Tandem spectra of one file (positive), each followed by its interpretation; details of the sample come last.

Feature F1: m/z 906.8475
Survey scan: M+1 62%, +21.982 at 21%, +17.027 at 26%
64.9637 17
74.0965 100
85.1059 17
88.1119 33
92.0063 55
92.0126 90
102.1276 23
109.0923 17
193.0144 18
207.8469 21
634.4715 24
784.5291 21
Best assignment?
Composition C57H112NO6+; not identified further. Elutes at 1588 s. CE 30.

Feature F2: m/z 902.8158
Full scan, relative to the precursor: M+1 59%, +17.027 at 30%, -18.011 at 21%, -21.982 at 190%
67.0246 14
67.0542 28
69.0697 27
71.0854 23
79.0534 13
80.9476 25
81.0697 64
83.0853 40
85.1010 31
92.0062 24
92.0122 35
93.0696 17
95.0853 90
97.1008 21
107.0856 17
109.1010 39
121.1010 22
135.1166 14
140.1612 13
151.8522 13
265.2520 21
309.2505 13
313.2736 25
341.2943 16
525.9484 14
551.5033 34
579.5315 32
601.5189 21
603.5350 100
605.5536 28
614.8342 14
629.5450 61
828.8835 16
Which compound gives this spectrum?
Composition C57H108NO6+; not identified further. Likely class: Glycerolipids. Elutes at 1589 s. CE 30.
Assigned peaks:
  603.5350: C39H71O4+
  601.5189: C39H69O4+
  551.5033: C35H67O4+
  313.2736: C19H37O3+
  265.2520: C18H33O+
  135.1166: C10H15+
  121.1010: C9H13+
  109.1010: C8H13+
  107.0856: C8H11+
  97.1008: C7H13+
  95.0853: C7H11+
  93.0696: C7H9+
  85.1010: C6H13+
  83.0853: C6H11+
  81.0697: C6H9+
  79.0534: C6H7+
  71.0854: C5H11+
  69.0697: C5H9+
  67.0542: C5H7+

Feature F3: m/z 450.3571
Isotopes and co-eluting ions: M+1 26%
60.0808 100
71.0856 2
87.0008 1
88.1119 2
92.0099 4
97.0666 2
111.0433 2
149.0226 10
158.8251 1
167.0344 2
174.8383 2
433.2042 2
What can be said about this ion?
Composition C27H48NO4+; not identified further. Elutes at 1589 s. CE 30.
Assigned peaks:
  149.0226: C8H5O3+
  60.0808: C3H10N+

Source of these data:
Organism: Mus musculus
Instrument: Thermo Q Exactive Orbitrap
Treatment: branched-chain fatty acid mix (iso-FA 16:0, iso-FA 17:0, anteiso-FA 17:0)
Dose: 100 uM
Time: 96 h
Material: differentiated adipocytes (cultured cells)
Strain: 3T3-L1
Genotype: wild type
Data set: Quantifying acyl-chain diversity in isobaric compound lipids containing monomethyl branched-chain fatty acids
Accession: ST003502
